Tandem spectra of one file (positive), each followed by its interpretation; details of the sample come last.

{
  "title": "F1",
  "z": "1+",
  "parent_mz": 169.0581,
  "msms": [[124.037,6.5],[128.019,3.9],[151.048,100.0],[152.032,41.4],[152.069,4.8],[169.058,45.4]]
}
Glutamine, NC(=O)CCC(N)C(=O)O; C5H10N2O3, [M+Na]+. No standard was run. Eluted at 17 s.
Candidates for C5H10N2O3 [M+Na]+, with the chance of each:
- Glutamine, NC(=O)CCC(N)C(=O)O, p=0.94
- none of these, p=0.06
Peak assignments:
- m/z 169.058 C5H10N2NaO3+ (precursor)
- m/z 152.032 C5H7NNaO3+
- m/z 151.048 C5H8N2NaO2+
- m/z 124.037 C4H7NNaO2+

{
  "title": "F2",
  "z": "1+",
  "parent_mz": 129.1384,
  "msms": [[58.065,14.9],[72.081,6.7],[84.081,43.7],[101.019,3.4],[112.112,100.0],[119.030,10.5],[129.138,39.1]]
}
C7H17N2+; most likely C7H16N2 as [M+H]+. No structure assigned. Class: Organonitrogen compounds. Eluted at 18 s.
Candidates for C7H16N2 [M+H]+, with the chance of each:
- 3-pyrrolidin-1-ylpropan-1-amine, NCCCN1CCCC1, p=0.23
- none of these, p=0.77
Peak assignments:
- m/z 129.138 C7H17N2+ (precursor)
- m/z 112.112 C7H14N+
- m/z 84.081 C5H10N+
- m/z 72.081 C4H10N+
- m/z 58.065 C3H8N+

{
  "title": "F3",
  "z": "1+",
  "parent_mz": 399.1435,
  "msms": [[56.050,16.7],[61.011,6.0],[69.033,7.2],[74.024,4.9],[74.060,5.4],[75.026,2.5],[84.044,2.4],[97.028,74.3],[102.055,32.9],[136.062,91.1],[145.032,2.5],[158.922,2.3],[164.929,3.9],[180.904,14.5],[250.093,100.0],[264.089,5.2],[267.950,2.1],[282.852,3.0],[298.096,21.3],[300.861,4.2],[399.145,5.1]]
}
Putatively S-adenosyl-L-methionine (C15H23N6O5S, [M]+): C[S+](CCC(N)C(=O)O)CC1OC(n2cnc3c(N)ncnc32)C(O)C1O A positional isomer or stereoisomer could give the same spectrum. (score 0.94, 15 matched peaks). Eluted at 21 s.
Peak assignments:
- m/z 399.145 C15H23N6O5S+ (precursor)
- m/z 298.096 C11H16N5O3S+
- m/z 264.089 C10H18NO5S+
- m/z 250.093 C10H12N5O3+ (*CC1OC(n2cnc3c(N)ncnc32)C(O)C1O)
- m/z 145.032 C6H9O2S+
- m/z 136.062 C5H6N5+ protonated adenine
- m/z 102.055 C4H8NO2+ (*CCC(N)C(=O)O)
- m/z 97.028 C5H5O2+
- m/z 84.044 C4H6NO+
- m/z 74.060 C3H8NO+
- m/z 74.024 C2H4NO2+
- m/z 69.033 C4H5O+
- m/z 61.011 C2H5S+
- m/z 56.050 C3H6N+

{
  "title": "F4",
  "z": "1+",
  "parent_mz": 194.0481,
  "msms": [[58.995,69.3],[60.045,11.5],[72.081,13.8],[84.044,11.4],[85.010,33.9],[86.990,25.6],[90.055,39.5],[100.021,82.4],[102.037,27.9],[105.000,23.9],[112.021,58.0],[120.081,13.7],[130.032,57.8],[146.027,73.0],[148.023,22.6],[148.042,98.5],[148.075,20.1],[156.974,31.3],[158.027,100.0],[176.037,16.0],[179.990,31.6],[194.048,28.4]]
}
C6H12NO4S+; most likely C6H11NO4S as [M+H]+. No structure assigned. Class: Carboxylic acids and derivatives. Eluted at 21 s.
Candidates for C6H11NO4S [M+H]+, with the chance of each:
- 2-(1,2-dihydroxyethyl)-1,3-thiazolidine-4-carboxylic acid, O=C(O)C1CSC(C(O)CO)N1, p=0.10
- none of these, p=0.90
Peak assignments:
- m/z 194.048 C6H12NO4S+ (precursor)
- m/z 176.037 C6H10NO3S+
- m/z 158.027 C6H8NO2S+
- m/z 148.042 C5H10NO2S+
- m/z 146.027 C5H8NO2S+
- m/z 130.032 C5H8NOS+
- m/z 112.021 C5H6NS+
- m/z 105.000 C3H5O2S+
- m/z 102.037 C4H8NS+
- m/z 100.021 C4H6NS+
- m/z 90.055 C3H8NO2+
- m/z 86.990 C3H3OS+
- m/z 85.010 C4H5S+
- m/z 84.044 C4H6NO+
- m/z 72.081 C4H10N+
- m/z 60.045 C2H6NO+
- m/z 58.995 C2H3S+

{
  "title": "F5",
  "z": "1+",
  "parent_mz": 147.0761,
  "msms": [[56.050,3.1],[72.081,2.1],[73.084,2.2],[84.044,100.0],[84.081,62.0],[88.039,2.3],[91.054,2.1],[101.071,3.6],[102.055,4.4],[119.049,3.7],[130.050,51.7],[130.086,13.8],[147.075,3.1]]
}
C5H10N2O3, seen as [M+H]+. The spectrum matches Glutamine, N=C(O)CCC(N)C(=O)O (MSI level 2). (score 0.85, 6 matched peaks). Eluted at 22 s.
Peak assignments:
- m/z 147.075 C5H11N2O3+ (precursor)
- m/z 130.050 C5H8NO3+
- m/z 102.055 C4H8NO2+
- m/z 101.071 C4H9N2O+
- m/z 84.044 C4H6NO+
- m/z 56.050 C3H6N+

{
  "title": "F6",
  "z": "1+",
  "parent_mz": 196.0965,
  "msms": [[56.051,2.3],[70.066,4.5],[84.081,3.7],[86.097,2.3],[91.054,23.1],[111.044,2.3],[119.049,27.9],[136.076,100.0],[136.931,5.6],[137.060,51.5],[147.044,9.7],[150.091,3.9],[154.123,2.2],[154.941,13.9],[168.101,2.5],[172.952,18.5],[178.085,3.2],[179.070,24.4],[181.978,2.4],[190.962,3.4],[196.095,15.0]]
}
Composition C10H14NO3+; not identified further. Eluted at 23 s.
Peak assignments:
- m/z 196.095 C10H14NO3+ (precursor)
- m/z 179.070 C10H11O3+
- m/z 147.044 C9H7O2+
- m/z 137.060 C8H9O2+
- m/z 136.076 C8H10NO+
- m/z 119.049 C8H7O+
- m/z 91.054 C7H7+
- m/z 70.066 C4H8N+

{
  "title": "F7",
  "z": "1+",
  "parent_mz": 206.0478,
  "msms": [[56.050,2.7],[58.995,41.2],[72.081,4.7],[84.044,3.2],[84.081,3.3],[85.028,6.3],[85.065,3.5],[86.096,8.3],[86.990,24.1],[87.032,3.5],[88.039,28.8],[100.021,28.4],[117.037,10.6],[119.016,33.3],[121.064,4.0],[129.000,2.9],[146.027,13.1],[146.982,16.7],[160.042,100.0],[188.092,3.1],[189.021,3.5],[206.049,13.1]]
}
C7H12NO4S+; most likely C7H11NO4S as [M+H]+. No structure assigned. Class: Carboxylic acids and derivatives. Eluted at 31 s.
Peak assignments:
- m/z 206.049 C7H12NO4S+ (precursor)
- m/z 160.042 C6H10NO2S+
- m/z 146.027 C5H8NO2S+
- m/z 119.016 C4H7O2S+
- m/z 117.037 C5H9OS+
- m/z 100.021 C4H6NS+
- m/z 88.039 C3H6NO2+
- m/z 86.990 C3H3OS+
- m/z 86.096 C5H12N+
- m/z 85.028 C4H5O2+
- m/z 72.081 C4H10N+
- m/z 58.995 C2H3S+

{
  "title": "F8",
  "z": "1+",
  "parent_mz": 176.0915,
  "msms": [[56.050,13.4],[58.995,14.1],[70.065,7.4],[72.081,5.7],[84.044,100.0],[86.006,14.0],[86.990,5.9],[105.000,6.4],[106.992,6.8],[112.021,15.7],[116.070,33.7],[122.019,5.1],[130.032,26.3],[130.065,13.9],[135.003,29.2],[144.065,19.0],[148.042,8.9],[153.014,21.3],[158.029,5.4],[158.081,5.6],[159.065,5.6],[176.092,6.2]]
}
C7H14NO4+; most likely C7H13NO4 as [M+H]+. No structure assigned. Eluted at 40 s.
Candidates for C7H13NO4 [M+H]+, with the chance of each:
- dimethyl 2-aminopentanedioate, COC(=O)CCC(N)C(=O)OC, p=0.45
- Poly(gamma-ethyl L-glutamate), CCOC(=O)CCC(N)C(=O)O, p=0.05
- none of these, p=0.50
Peak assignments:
- m/z 176.092 C7H14NO4+ (precursor)
- m/z 159.065 C7H11O4+
- m/z 158.081 C7H12NO3+
- m/z 144.065 C6H10NO3+
- m/z 116.070 C5H10NO2+
- m/z 84.044 C4H6NO+
- m/z 72.081 C4H10N+
- m/z 70.065 C4H8N+
- m/z 56.050 C3H6N+

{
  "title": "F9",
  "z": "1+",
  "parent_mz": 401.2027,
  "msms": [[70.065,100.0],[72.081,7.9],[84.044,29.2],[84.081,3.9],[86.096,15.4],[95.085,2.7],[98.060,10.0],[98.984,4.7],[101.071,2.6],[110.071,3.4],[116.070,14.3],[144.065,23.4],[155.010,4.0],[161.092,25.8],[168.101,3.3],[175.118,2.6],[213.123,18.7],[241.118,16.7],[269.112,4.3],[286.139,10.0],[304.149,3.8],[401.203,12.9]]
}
C17H29N4O7+; most likely C17H28N4O7 as [M+H]+. No structure assigned. Eluted at 44 s.
Peak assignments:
- m/z 401.203 C17H29N4O7+ (precursor)
- m/z 286.139 C12H20N3O5+
- m/z 269.112 C12H17N2O5+
- m/z 241.118 C11H17N2O4+
- m/z 213.123 C10H17N2O3+
- m/z 161.092 C6H13N2O3+
- m/z 144.065 C6H10NO3+
- m/z 116.070 C5H10NO2+
- m/z 98.060 C5H8NO+
- m/z 86.096 C5H12N+
- m/z 84.044 C4H6NO+
- m/z 72.081 C4H10N+
- m/z 70.065 C4H8N+

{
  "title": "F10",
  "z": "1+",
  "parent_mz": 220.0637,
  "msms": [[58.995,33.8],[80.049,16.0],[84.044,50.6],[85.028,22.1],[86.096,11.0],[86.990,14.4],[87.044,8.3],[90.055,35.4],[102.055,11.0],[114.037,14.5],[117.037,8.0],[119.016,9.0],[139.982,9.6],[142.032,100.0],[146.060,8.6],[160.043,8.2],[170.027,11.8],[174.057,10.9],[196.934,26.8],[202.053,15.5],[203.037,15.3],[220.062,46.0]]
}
Ion formula probably C8H14NO4S+. Eluted at 91 s.
Candidates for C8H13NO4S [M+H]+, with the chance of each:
- COC(=O)C1CSC(CCC(=O)O)N1 (in silico), p=0.15
- none of these, p=0.85
Peak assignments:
- m/z 220.062 C8H14NO4S+ (precursor)
- m/z 203.037 C8H11O4S+
- m/z 202.053 C8H12NO3S+
- m/z 170.027 C7H8NO2S+
- m/z 160.043 C6H10NO2S+
- m/z 142.032 C6H8NOS+
- m/z 119.016 C4H7O2S+
- m/z 117.037 C5H9OS+
- m/z 114.037 C5H8NS+
- m/z 102.055 C4H8NO2+
- m/z 90.055 C3H8NO2+
- m/z 87.044 C4H7O2+
- m/z 86.990 C3H3OS+
- m/z 86.096 C5H12N+
- m/z 85.028 C4H5O2+
- m/z 84.044 C4H6NO+
- m/z 80.049 C5H6N+
- m/z 58.995 C2H3S+

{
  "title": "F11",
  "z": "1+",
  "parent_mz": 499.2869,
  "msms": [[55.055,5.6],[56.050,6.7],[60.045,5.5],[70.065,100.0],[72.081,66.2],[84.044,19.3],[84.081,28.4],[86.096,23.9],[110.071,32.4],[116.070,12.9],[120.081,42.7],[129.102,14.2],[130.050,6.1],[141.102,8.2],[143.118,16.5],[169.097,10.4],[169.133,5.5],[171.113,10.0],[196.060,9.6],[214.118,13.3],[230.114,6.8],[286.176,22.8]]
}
C22H39N6O7+; most likely C22H38N6O7 as [M+H]+. No structure assigned. Eluted at 128 s.
Candidates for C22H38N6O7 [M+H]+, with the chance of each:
- CC(C)CC(NC(=O)CN)C(=O)NC(C(=O)NC(CC(N)=O)C(=O)N1CCCC1C(=O)O)C(C)C (in silico), p=0.11
- none of these, p=0.89
Peak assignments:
- m/z 286.176 C13H24N3O4+
- m/z 230.114 C9H16N3O4+
- m/z 214.118 C9H16N3O3+
- m/z 196.060 C9H10NO4+
- m/z 171.113 C8H15N2O2+
- m/z 169.133 C9H17N2O+
- m/z 169.097 C8H13N2O2+
- m/z 143.118 C7H15N2O+
- m/z 141.102 C7H13N2O+
- m/z 130.050 C5H8NO3+
- m/z 129.102 C6H13N2O+
- m/z 120.081 C8H10N+
- m/z 116.070 C5H10NO2+
- m/z 110.071 C5H8N3+
- m/z 86.096 C5H12N+
- m/z 84.081 C5H10N+
- m/z 84.044 C4H6NO+
- m/z 72.081 C4H10N+
- m/z 70.065 C4H8N+
- m/z 60.045 C2H6NO+
- m/z 56.050 C3H6N+
- m/z 55.055 C4H7+

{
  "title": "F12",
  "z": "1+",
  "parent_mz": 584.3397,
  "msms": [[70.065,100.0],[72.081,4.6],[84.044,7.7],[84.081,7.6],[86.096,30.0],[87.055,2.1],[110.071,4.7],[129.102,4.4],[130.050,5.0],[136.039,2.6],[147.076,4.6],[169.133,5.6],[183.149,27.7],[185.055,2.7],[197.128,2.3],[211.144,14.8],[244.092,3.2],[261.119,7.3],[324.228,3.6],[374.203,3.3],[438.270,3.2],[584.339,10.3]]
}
C26H46N7O8+; most likely C26H45N7O8 as [M+H]+. No structure assigned. Eluted at 132 s.
Peak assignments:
- m/z 584.339 C26H46N7O8+ (precursor)
- m/z 261.119 C9H17N4O5+
- m/z 211.144 C11H19N2O2+
- m/z 183.149 C10H19N2O+
- m/z 169.133 C9H17N2O+
- m/z 147.076 C5H11N2O3+
- m/z 130.050 C5H8NO3+
- m/z 129.102 C6H13N2O+
- m/z 110.071 C5H8N3+
- m/z 86.096 C5H12N+
- m/z 84.081 C5H10N+
- m/z 84.044 C4H6NO+
- m/z 72.081 C4H10N+
- m/z 70.065 C4H8N+

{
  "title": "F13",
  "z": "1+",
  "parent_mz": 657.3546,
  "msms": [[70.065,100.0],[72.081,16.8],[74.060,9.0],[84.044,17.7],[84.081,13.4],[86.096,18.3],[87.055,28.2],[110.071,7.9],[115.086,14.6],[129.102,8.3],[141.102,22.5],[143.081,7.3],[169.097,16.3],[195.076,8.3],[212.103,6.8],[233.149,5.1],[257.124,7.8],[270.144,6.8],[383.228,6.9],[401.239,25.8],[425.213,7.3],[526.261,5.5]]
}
C28H49N8O10+; most likely C28H48N8O10 as [M+H]+. No structure assigned. Eluted at 133 s.
Peak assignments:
- m/z 526.261 C22H36N7O8+
- m/z 270.144 C12H20N3O4+
- m/z 257.124 C10H17N4O4+
- m/z 233.149 C10H21N2O4+
- m/z 212.103 C9H14N3O3+
- m/z 195.076 C9H11N2O3+
- m/z 169.097 C8H13N2O2+
- m/z 143.081 C6H11N2O2+
- m/z 141.102 C7H13N2O+
- m/z 129.102 C6H13N2O+
- m/z 115.086 C5H11N2O+
- m/z 110.071 C5H8N3+
- m/z 87.055 C3H7N2O+
- m/z 86.096 C5H12N+
- m/z 84.081 C5H10N+
- m/z 84.044 C4H6NO+
- m/z 74.060 C3H8NO+
- m/z 72.081 C4H10N+
- m/z 70.065 C4H8N+

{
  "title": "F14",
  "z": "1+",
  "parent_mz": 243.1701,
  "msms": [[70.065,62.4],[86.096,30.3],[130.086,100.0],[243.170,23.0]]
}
Composition C12H23N2O3+; not identified further. Class: Carboxylic acids and derivatives. May be an in-source fragment. Eluted at 136 s.
Peak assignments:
- m/z 243.170 C12H23N2O3+ (precursor)
- m/z 130.086 C6H12NO2+
- m/z 86.096 C5H12N+
- m/z 70.065 C4H8N+

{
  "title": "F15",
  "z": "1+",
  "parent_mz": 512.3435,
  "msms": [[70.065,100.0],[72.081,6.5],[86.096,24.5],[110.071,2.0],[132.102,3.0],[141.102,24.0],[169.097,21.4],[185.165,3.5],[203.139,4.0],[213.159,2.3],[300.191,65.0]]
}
C25H46N5O6+; most likely C25H45N5O6 as [M+H]+. No structure assigned. Eluted at 140 s.
Peak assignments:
- m/z 300.191 C14H26N3O4+
- m/z 203.139 C9H19N2O3+
- m/z 169.097 C8H13N2O2+
- m/z 141.102 C7H13N2O+
- m/z 86.096 C5H12N+
- m/z 72.081 C4H10N+
- m/z 70.065 C4H8N+

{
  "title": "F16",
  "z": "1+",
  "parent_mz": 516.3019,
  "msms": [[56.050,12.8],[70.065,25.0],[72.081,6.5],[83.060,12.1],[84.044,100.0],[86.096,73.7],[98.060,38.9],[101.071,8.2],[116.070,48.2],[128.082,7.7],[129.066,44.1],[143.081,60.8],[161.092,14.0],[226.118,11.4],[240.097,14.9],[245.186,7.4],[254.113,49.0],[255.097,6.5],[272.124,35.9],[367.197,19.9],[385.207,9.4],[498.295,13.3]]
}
C23H42N5O8+; most likely C23H41N5O8 as [M+H]+. No structure assigned. Eluted at 141 s.
Peak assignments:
- m/z 385.207 C17H29N4O6+
- m/z 367.197 C17H27N4O5+
- m/z 272.124 C11H18N3O5+
- m/z 255.097 C11H15N2O5+
- m/z 254.113 C11H16N3O4+
- m/z 245.186 C12H25N2O3+
- m/z 240.097 C10H14N3O4+
- m/z 226.118 C10H16N3O3+
- m/z 161.092 C6H13N2O3+
- m/z 143.081 C6H11N2O2+
- m/z 129.066 C5H9N2O2+
- m/z 128.082 C5H10N3O+
- m/z 116.070 C5H10NO2+
- m/z 101.071 C4H9N2O+
- m/z 98.060 C5H8NO+
- m/z 86.096 C5H12N+
- m/z 84.044 C4H6NO+
- m/z 83.060 C4H7N2+
- m/z 72.081 C4H10N+
- m/z 70.065 C4H8N+
- m/z 56.050 C3H6N+

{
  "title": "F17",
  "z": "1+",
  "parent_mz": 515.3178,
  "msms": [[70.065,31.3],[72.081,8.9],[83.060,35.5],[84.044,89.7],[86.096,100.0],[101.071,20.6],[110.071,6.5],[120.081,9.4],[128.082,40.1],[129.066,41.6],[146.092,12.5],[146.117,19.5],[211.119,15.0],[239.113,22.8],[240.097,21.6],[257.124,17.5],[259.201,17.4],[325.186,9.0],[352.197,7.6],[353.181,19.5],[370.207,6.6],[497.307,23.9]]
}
C23H43N6O7+; most likely C23H42N6O7 as [M+H]+. No structure assigned. Eluted at 142 s.
Peak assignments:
- m/z 497.307 C23H41N6O6+
- m/z 370.207 C16H28N5O5+
- m/z 353.181 C16H25N4O5+
- m/z 352.197 C16H26N5O4+
- m/z 325.186 C15H25N4O4+
- m/z 259.201 C13H27N2O3+
- m/z 257.124 C10H17N4O4+
- m/z 240.097 C10H14N3O4+
- m/z 239.113 C10H15N4O3+
- m/z 211.119 C9H15N4O2+
- m/z 146.117 C7H16NO2+
- m/z 146.092 C5H12N3O2+
- m/z 129.066 C5H9N2O2+
- m/z 128.082 C5H10N3O+
- m/z 120.081 C8H10N+
- m/z 110.071 C5H8N3+
- m/z 101.071 C4H9N2O+
- m/z 86.096 C5H12N+
- m/z 84.044 C4H6NO+
- m/z 83.060 C4H7N2+
- m/z 72.081 C4H10N+
- m/z 70.065 C4H8N+

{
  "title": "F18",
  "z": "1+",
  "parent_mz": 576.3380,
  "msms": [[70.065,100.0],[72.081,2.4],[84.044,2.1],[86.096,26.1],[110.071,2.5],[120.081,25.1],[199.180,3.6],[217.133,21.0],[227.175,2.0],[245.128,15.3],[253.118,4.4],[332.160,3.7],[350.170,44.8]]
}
C29H46N5O7+; most likely C29H45N5O7 as [M+H]+. No structure assigned. Class: Polypeptides. Eluted at 144 s.
Peak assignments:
- m/z 350.170 C17H24N3O5+
- m/z 253.118 C12H17N2O4+
- m/z 245.128 C14H17N2O2+
- m/z 217.133 C13H17N2O+
- m/z 120.081 C8H10N+
- m/z 86.096 C5H12N+
- m/z 70.065 C4H8N+

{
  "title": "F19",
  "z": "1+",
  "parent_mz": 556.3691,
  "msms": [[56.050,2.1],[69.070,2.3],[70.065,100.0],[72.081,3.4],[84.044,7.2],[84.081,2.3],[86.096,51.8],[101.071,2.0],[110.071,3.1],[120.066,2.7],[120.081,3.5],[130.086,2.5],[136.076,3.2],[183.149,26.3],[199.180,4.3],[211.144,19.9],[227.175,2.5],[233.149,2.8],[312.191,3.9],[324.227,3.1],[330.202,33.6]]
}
C27H50N5O7+; most likely C27H49N5O7 as [M+H]+. No structure assigned. Class: Polypeptides. Eluted at 144 s.
Peak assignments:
- m/z 330.202 C15H28N3O5+
- m/z 211.144 C11H19N2O2+
- m/z 199.180 C11H23N2O+
- m/z 183.149 C10H19N2O+
- m/z 86.096 C5H12N+
- m/z 84.044 C4H6NO+
- m/z 70.065 C4H8N+

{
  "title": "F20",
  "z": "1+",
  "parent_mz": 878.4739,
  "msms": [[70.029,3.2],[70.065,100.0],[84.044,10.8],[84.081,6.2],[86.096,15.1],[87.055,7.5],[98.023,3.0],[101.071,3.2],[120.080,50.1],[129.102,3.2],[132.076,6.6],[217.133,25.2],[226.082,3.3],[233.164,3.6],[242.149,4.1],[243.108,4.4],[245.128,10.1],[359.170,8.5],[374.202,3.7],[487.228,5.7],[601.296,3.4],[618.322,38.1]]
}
C44H64N9O10+; most likely C44H63N9O10 as [M+H]+. No structure assigned. Eluted at 147 s.
Peak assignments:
- m/z 618.322 C29H44N7O8+
- m/z 245.128 C14H17N2O2+
- m/z 243.108 C9H15N4O4+
- m/z 242.149 C11H20N3O3+
- m/z 217.133 C13H17N2O+
- m/z 132.076 C4H10N3O2+
- m/z 120.080 C8H10N+
- m/z 87.055 C3H7N2O+
- m/z 86.096 C5H12N+
- m/z 84.081 C5H10N+
- m/z 84.044 C4H6NO+
- m/z 70.065 C4H8N+

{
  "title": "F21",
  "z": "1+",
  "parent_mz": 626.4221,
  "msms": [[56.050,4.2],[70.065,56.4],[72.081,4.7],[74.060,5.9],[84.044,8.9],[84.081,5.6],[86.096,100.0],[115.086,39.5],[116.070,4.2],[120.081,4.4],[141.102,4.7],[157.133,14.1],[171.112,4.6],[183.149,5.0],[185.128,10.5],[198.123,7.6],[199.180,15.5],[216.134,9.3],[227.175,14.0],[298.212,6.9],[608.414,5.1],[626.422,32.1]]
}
C30H56N7O7+; most likely C30H55N7O7 as [M+H]+. No structure assigned. Class: Carboxylic acids and derivatives. Eluted at 149 s.
Peak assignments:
- m/z 626.422 C30H56N7O7+ (precursor)
- m/z 608.414 C30H54N7O6+
- m/z 298.212 C15H28N3O3+
- m/z 227.175 C12H23N2O2+
- m/z 216.134 C9H18N3O3+
- m/z 199.180 C11H23N2O+
- m/z 198.123 C9H16N3O2+
- m/z 185.128 C9H17N2O2+
- m/z 183.149 C10H19N2O+
- m/z 171.112 C8H15N2O2+
- m/z 157.133 C8H17N2O+
- m/z 141.102 C7H13N2O+
- m/z 120.081 C8H10N+
- m/z 116.070 C5H10NO2+
- m/z 115.086 C5H11N2O+
- m/z 86.096 C5H12N+
- m/z 84.081 C5H10N+
- m/z 84.044 C4H6NO+
- m/z 74.060 C3H8NO+
- m/z 72.081 C4H10N+
- m/z 70.065 C4H8N+
- m/z 56.050 C3H6N+

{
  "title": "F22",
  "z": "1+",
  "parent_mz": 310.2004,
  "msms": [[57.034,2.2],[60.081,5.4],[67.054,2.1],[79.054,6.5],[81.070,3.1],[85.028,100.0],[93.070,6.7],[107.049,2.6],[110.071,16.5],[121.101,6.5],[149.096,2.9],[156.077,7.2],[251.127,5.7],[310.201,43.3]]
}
acylcarnitine; CAR 10:3; C17H27NO4; [M+H]+. Eluted at 150 s.
Peak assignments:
- m/z 310.201 C17H28NO4+ (precursor)
- m/z 251.127 C14H19O4+
- m/z 121.101 C9H13+
- m/z 93.070 C7H9+
- m/z 85.028 C4H5O2+
- m/z 79.054 C6H7+
- m/z 60.081 C3H10N+

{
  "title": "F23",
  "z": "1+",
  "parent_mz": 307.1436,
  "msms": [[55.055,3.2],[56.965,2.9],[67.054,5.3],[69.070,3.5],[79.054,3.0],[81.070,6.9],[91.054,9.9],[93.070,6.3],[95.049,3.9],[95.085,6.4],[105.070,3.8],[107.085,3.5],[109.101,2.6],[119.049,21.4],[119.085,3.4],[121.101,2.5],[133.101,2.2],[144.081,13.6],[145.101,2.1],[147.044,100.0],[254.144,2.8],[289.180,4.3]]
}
C19H19N2O2+; most likely C19H18N2O2 as [M+H]+. No structure assigned. Class: Indoles and derivatives. Eluted at 159 s.
Candidates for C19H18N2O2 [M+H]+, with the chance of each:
- O=C(C=Cc1ccc(O)cc1)NCCc1c[nH]c2ccccc12, p=0.51
- O=C(C=Cc1ccc(O)cc1)NCCc1cc2ccccc2[nH]1, p=0.06
- none of these, p=0.43
Peak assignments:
- m/z 147.044 C9H7O2+
- m/z 144.081 C10H10N+
- m/z 119.049 C8H7O+
- m/z 95.085 C7H11+
- m/z 93.070 C7H9+
- m/z 91.054 C7H7+
- m/z 81.070 C6H9+
- m/z 67.054 C5H7+

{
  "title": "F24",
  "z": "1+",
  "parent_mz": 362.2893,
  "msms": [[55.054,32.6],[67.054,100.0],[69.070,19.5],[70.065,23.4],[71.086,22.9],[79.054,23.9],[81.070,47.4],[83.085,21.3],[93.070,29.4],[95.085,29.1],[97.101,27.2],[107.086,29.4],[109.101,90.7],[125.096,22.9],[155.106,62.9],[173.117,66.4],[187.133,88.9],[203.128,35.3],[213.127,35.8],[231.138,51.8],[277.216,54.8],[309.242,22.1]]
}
Composition C19H40NO5+; not identified further. Eluted at 166 s.
Peak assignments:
- m/z 309.242 C19H33O3+
- m/z 277.216 C18H29O2+
- m/z 203.128 C10H19O4+
- m/z 187.133 C10H19O3+
- m/z 173.117 C9H17O3+
- m/z 155.106 C9H15O2+
- m/z 125.096 C8H13O+
- m/z 109.101 C8H13+
- m/z 107.086 C8H11+
- m/z 97.101 C7H13+
- m/z 95.085 C7H11+
- m/z 93.070 C7H9+
- m/z 83.085 C6H11+
- m/z 81.070 C6H9+
- m/z 79.054 C6H7+
- m/z 71.086 C5H11+
- m/z 69.070 C5H9+
- m/z 67.054 C5H7+
- m/z 55.054 C4H7+

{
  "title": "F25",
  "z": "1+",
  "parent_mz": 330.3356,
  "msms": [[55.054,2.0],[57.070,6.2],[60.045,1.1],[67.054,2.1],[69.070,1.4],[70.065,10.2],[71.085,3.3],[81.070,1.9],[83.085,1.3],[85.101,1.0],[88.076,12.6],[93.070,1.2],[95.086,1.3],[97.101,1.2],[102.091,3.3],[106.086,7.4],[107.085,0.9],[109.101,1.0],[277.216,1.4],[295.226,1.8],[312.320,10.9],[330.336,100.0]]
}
Composition C20H44NO2+; not identified further. Eluted at 173 s.
Peak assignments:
- m/z 330.336 C20H44NO2+ (precursor)
- m/z 109.101 C8H13+
- m/z 107.085 C8H11+
- m/z 97.101 C7H13+
- m/z 95.086 C7H11+
- m/z 93.070 C7H9+
- m/z 85.101 C6H13+
- m/z 83.085 C6H11+
- m/z 81.070 C6H9+
- m/z 71.085 C5H11+
- m/z 69.070 C5H9+
- m/z 67.054 C5H7+
- m/z 57.070 C4H9+
- m/z 55.054 C4H7+

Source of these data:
Source: Mus musculus
Mass spectrometer: Q Exactive
Preparation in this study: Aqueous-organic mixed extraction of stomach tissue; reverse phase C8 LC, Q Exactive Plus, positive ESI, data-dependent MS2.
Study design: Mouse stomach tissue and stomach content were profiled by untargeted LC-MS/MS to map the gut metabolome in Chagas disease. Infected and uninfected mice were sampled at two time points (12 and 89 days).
Stomach position: right
Material: stomach tissue
Method: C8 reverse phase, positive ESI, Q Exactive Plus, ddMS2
Time: 12 days
Health: Chagas disease (infected)
Project: Mice GIMap Stomach Positive
